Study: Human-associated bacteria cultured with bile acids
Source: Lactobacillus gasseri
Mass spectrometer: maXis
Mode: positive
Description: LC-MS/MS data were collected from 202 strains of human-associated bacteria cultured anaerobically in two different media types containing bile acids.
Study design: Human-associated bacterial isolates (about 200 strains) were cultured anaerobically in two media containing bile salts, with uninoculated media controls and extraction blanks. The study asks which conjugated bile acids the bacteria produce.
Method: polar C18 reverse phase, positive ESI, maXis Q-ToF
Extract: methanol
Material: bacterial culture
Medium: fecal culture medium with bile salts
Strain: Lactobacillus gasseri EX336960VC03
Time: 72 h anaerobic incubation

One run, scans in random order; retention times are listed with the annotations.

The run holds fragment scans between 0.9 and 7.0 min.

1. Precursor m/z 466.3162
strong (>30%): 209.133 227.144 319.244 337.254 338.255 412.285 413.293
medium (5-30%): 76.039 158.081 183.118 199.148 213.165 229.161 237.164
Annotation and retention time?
[M+H]+ of C26H43NO6. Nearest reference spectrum glycocholic acid, C1(O)CCC2(C)C(C1)CC(O)C1C2CC(O)C2(C)C(C(C)CCC(=O)NCC(=O)O)CCC12; the fit is partial, so an isomer is as likely. The isomer glycohyocholic acid (CC(CCC(=O)NCC(=O)O)C1CCC2C3C(O)C(O)C4CC(O)CCC4(C)C3CCC12C) fits about as well. (Lipids and lipid-like molecules / Steroids and steroid derivatives). Retention 4.2 min.
Peak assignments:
- 76.039 C2H6NO2+
- 158.081 C7H12NO3+
- 199.148 C15H19+
- 209.133 C16H17+
- 227.144 C16H19O+
- 237.164 C18H21+
- 319.244 C24H31+
- 337.254 C24H33O+
- 412.285 C26H38NO3+

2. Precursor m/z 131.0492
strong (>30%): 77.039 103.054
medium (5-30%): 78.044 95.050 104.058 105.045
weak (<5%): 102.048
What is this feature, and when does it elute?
Ion formula C9H7O+; adduct and structure open. Retention 1.1 min.
Peak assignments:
- 77.039 C6H5+
- 103.054 C8H7+

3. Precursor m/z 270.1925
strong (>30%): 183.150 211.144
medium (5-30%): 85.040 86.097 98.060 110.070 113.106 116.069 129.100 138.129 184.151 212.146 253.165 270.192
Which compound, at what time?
Likely formula C12H23N5O2 ([M+H]+, ion C12H24N5O2+). Likely class: Carboxylic acids and derivatives. Retention 1.7 min.
Peak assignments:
- 85.040 C3H5N2O+
- 86.097 C5H12N+
- 98.060 C5H8NO+
- 183.150 C10H19N2O+
- 211.144 C11H19N2O2+
- 253.165 C12H21N4O2+
- 270.192 C12H24N5O2+ (precursor)
Possible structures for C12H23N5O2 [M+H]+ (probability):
- cyclo(L-Leu-Arg), CC(C)CC1NC(=O)C(CCCNC(=N)N)NC1=O: 0.49
- CCC(C)C1NC(=O)C(CCCNC(=N)N)NC1=O (in silico): 0.08
- not listed: 0.43

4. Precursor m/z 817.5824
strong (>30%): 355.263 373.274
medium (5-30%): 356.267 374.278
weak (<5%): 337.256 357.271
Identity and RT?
Ion formula C48H81O10+; adduct and structure open. Likely class: Steroids and steroid derivatives. Retention 4.8 min.
Peak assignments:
- 355.263 C24H35O2+
- 373.274 C24H37O3+
Possible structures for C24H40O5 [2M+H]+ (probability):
- cholic acid, CC(CCC(=O)O)C1CCC2C3C(O)CC4CC(O)CCC4(C)C3CC(O)C12C: 0.30
- not listed: 0.70

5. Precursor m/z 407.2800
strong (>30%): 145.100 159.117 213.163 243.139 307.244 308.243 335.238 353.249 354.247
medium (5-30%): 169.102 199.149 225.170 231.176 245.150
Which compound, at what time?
Formula C24H38O5, ion [M+H]+. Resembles 3-alpha-7-beta-12-keto (CC(CCC(=O)O)C1CCC2C3C(O)CC4CC(O)CCC4(C)C3CC(=O)C12C) but not peak for peak; possibly an isomer. Belongs to Steroids and steroid derivatives. Retention 4.5 min.
Peak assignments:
- 159.117 C12H15+
- 169.102 C13H13+
- 199.149 C15H19+
- 213.163 C16H21+
- 231.176 C16H23O+
- 307.244 C23H31+
- 335.238 C24H31O+
- 353.249 C24H33O2+

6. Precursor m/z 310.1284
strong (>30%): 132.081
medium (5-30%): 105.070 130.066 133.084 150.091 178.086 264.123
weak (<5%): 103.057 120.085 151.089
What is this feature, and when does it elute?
Likely formula C15H19NO6 ([M+H]+, ion C15H20NO6+). Likely class: Carboxylic acids and derivatives. Retention 2.5 min.
Peak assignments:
- 105.070 C8H9+
- 130.066 C9H8N+
- 132.081 C9H10N+
- 150.091 C9H12NO+
- 178.086 C10H12NO2+
- 264.123 C14H18NO4+

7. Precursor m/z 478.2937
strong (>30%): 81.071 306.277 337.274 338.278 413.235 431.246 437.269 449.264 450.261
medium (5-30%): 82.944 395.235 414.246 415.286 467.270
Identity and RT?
Ion formula C23H45NO7P+; adduct and structure open. Likely class: Glycerophospholipids. Retention 6.0 min.
Peak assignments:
- 81.071 C6H9+
- 337.274 C21H37O3+
- 395.235 C22H36O4P+
- 413.235 C21H36NO5P+•
- 431.246 C21H38NO6P+•
- 437.269 C21H42O7P+
- 450.261 C21H41NO7P+

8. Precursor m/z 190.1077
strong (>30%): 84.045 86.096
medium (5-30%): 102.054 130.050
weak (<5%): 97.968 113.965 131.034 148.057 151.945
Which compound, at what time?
Ion formula C8H16NO4+; adduct and structure open. Likely class: Carboxylic acids and derivatives. Retention 1.3 min.
Peak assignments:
- 84.045 C4H6NO+
- 86.096 C5H12N+
- 102.054 C4H8NO2+
- 130.050 C5H8NO3+

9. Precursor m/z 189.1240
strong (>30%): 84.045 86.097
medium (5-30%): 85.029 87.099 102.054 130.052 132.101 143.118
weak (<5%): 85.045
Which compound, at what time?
Likely formula C8H16N2O3 ([M+H]+, ion C8H17N2O3+). Likely class: Carboxylic acids and derivatives. Retention 1.2 min.
Peak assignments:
- 84.045 C4H6NO+
- 85.029 C4H5O2+
- 86.097 C5H12N+
- 102.054 C4H8NO2+
- 132.101 C6H14NO2+
- 143.118 C7H15N2O+
Possible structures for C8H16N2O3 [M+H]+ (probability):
- Gly-Leu, CC(C)CC(NC(=O)CN)C(=O)O: 0.33
- Gly-Ile, CCC(C)C(NC(=O)CN)C(=O)O: 0.10
- not listed: 0.57

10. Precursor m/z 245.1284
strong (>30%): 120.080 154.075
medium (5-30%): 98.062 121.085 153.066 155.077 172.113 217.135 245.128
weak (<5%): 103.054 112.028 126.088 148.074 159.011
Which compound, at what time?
Ion formula C14H17N2O2+; adduct and structure open. Likely class: Carboxylic acids and derivatives. Retention 2.7 min.
Peak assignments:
- 103.054 C8H7+
- 120.080 C8H10N+
- 153.066 C7H9N2O2+
- 154.075 C7H10N2O2+•
- 172.113 C12H14N+
- 217.135 C13H17N2O+
- 245.128 C14H17N2O2+ (precursor)

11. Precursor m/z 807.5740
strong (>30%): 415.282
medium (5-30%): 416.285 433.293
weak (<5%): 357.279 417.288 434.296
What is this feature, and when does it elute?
Ion formula C48H80NaO8+; adduct and structure open. Likely class: Steroids and steroid derivatives. Retention 5.9 min.
Peak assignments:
- 415.282 C24H40NaO4+

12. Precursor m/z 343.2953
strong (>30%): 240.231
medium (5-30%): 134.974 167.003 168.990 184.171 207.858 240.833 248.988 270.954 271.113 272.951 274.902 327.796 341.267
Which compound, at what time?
Ion formula C19H39N2O3+; adduct and structure open. Likely class: Carboxylic acids and derivatives. Retention 4.6 min.
Peak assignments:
- 240.231 C15H30NO+

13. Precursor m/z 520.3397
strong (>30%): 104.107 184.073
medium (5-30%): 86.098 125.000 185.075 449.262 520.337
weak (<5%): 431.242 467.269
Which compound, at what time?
Level 3: LPC 18:2 | C26H50NO7P | [M+H]+. The chain is known only by its carbons and double bonds. Retention 6.0 min.
Peak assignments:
- 104.107 C5H14NO+
- 125.000 C2H6O4P+
- 184.073 C5H15NO4P+
- 520.337 C26H51NO7P+ (precursor)

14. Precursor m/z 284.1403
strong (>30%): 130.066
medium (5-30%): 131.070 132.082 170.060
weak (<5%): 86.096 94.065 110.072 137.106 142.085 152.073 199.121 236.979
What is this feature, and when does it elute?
[M+H]+ of C16H17N3O2: cyclo(L-Trp-L-Pro), O=C1NC(Cc2c[nH]c3ccccc23)C(=O)N2CCCC12, or an isomer much like it. Likely class: Carboxylic acids and derivatives. Retention 2.9 min.
Peak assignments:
- 110.072 C5H8N3+
- 130.066 C9H8N+
- 132.082 C9H10N+
- 170.060 C11H8NO+
Possible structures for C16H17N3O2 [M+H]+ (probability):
- cyclo(L-Trp-L-Pro), O=C1NC(Cc2c[nH]c3ccccc23)C(=O)N2CCCC12: 0.90
- not listed: 0.10

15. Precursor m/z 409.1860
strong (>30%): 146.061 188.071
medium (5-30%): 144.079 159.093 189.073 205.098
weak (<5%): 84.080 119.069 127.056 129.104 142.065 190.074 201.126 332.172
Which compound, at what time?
Likely formula C22H24N4O4 ([M+H]+, ion C22H25N4O4+). Retention 2.1 min.
Peak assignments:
- 142.065 C10H8N+
- 146.061 C9H8NO+
- 188.071 C11H10NO2+
- 205.098 C11H13N2O2+

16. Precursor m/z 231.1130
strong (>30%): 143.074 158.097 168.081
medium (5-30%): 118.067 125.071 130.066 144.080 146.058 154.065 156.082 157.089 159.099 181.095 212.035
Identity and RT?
Formula C13H14N2O2, ion [M+H]+. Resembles Tetrahydroharman-3-carboxylic acid (CC1NC(C(=O)O)Cc2c1[nH]c1ccccc21) but not peak for peak; possibly an isomer. (Alkaloids and derivatives > Harmala alkaloids). Retention 2.4 min.
Peak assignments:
- 130.066 C9H8N+
- 143.074 C10H9N+•
- 144.080 C10H10N+
- 154.065 C11H8N+
- 157.089 C11H11N+•
- 158.097 C11H12N+
- 168.081 C12H10N+

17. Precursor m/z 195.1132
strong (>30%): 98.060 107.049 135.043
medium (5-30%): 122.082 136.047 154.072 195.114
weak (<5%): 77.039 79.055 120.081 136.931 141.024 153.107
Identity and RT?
Ion formula C10H15N2O2+; adduct and structure open. Retention 2.2 min.
Peak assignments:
- 98.060 C5H8NO+
- 107.049 C7H7O+
- 135.043 C8H7O2+
- 195.114 C10H15N2O2+ (precursor)

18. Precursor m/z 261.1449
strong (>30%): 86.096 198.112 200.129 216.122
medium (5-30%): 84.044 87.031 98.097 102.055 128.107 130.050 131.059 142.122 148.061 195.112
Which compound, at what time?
Likely formula C11H20N2O5 ([M+H]+, ion C11H21N2O5+). Likely class: Carboxylic acids and derivatives. Retention 0.9 min.
Peak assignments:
- 84.044 C4H6NO+
- 86.096 C5H12N+
- 98.097 C6H12N+
- 102.055 C4H8NO2+
- 128.107 C7H14NO+
- 130.050 C5H8NO3+
- 142.122 C8H16NO+
- 148.061 C5H10NO4+
- 198.112 C10H16NO3+
- 200.129 C10H18NO3+
- 216.122 C10H18NO4+

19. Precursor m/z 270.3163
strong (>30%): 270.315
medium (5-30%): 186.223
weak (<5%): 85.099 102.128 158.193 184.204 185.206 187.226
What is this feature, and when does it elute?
Ion formula C18H40N+; adduct and structure open. Likely class: Organonitrogen compounds. Retention 5.4 min.
Peak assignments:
- 102.128 C6H16N+
- 186.223 C12H28N+
- 270.315 C18H40N+ (precursor)

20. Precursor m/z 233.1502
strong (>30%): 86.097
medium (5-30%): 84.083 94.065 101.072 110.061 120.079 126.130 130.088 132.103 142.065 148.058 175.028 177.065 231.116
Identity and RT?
Ion formula C10H21N2O4+; adduct and structure open. Likely class: Carboxylic acids and derivatives. Retention 1.2 min.
Peak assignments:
- 86.097 C5H12N+
- 94.065 C6H8N+
- 101.072 C4H9N2O+
- 132.103 C6H14NO2+

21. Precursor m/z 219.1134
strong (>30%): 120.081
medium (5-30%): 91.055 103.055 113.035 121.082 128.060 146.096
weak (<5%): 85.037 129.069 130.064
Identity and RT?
Likely formula C12H14N2O2 ([M+H]+, ion C12H15N2O2+). Likely class: Carboxylic acids and derivatives. Retention 2.5 min.
Peak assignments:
- 103.055 C8H7+
- 113.035 C4H5N2O2+
- 120.081 C8H10N+
- 146.096 C10H12N+
Possible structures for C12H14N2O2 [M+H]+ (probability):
- Cyclo(L-Phe-Ala), CC1NC(=O)C(Cc2ccccc2)NC1=O: 0.45
- not listed: 0.55

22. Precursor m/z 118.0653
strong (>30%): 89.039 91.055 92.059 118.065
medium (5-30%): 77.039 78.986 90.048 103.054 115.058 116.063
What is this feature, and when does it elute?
Ion formula C8H8N+; adduct and structure open. Retention 2.1 min.
Peak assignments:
- 77.039 C6H5+
- 89.039 C7H5+
- 91.055 C7H7+

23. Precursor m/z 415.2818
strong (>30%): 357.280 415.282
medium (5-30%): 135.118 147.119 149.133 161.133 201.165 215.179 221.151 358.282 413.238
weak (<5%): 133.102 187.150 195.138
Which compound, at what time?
Ion formula C24H40NaO4+; adduct and structure open. Likely class: Steroids and steroid derivatives. Possibly formed in the source. Retention 6.0 min.
Peak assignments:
- 133.102 C10H13+
- 149.133 C11H17+
- 161.133 C12H17+
- 195.138 C12H19O2+
- 215.179 C16H23+
- 221.151 C12H22NaO2+
- 357.280 C24H37O2+
- 415.282 C24H40NaO4+ (precursor)

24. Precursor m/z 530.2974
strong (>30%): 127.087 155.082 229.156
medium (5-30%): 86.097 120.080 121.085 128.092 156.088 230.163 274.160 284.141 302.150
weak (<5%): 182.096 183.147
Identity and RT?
Likely formula C27H39N5O6 ([M+H]+, ion C27H40N5O6+). Likely class: Polypeptides. Retention 2.8 min.
Peak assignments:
- 86.097 C5H12N+
- 120.080 C8H10N+
- 127.087 C6H11N2O+
- 155.082 C7H11N2O2+
- 156.088 C5H10N5O+
- 182.096 C13H12N+
- 229.156 C11H21N2O3+
- 274.160 C20H20N+
- 302.150 C16H20N3O3+
Possible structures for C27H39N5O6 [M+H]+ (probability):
- CCC(C)C(NC(=O)C1CCCN1C(=O)C(Cc1ccccc1)NC(=O)C1CCCN1C(=O)CN)C(=O)O: 0.49
- CC(C)CC(NC(=O)C1CCCN1C(=O)C(Cc1ccccc1)NC(=O)C1CCCN1C(=O)CN)C(=O)O: 0.21
- not listed: 0.30

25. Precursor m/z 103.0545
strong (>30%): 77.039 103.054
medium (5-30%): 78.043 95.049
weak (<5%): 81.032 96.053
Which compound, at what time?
Ion formula C8H7+; adduct and structure open. Retention 1.1 min.
Peak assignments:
- 77.039 C6H5+
- 103.054 C8H7+ (precursor)

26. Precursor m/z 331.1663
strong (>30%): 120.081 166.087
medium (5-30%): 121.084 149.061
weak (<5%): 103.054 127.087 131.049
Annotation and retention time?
Ion formula C18H23N2O4+; adduct and structure open. Likely class: Carboxylic acids and derivatives. Retention 1.2 min.
Peak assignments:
- 103.054 C8H7+
- 120.081 C8H10N+
- 131.049 C9H7O+
- 149.061 C9H9O2+
- 166.087 C9H12NO2+
Possible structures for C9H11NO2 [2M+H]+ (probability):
- Phenylalanine, NC(Cc1ccccc1)C(=O)O: 0.30
- not listed: 0.70

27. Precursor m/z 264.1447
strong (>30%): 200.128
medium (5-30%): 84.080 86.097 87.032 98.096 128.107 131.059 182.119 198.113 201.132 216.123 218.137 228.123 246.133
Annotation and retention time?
Likely formula C11H21NO6 ([M+H]+, ion C11H22NO6+). Likely class: Carboxylic acids and derivatives. Retention 1.0 min.
Peak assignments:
- 86.097 C5H12N+
- 98.096 C6H12N+
- 128.107 C7H14NO+
- 198.113 C10H16NO3+
- 200.128 C10H18NO3+
- 216.123 C10H18NO4+
- 228.123 C11H18NO4+
- 246.133 C11H20NO5+
Possible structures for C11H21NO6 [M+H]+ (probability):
- CC(C)CC(NCC(=O)C(O)C(O)CO)C(=O)O: 0.19
- CC(C)CC(NCC1(O)OCC(O)C1O)C(=O)O (in silico): 0.16
- not listed: 0.65

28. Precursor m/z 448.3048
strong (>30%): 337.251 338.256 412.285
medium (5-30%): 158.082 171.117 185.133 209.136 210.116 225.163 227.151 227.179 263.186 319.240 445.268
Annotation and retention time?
Ion formula C26H42NO5+; adduct and structure open. Likely class: Steroids and steroid derivatives. Retention 4.2 min.
Peak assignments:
- 158.082 C7H12NO3+
- 171.117 C13H15+
- 185.133 C14H17+
- 225.163 C17H21+
- 227.179 C17H23+
- 263.186 C13H27O5+
- 412.285 C26H38NO3+
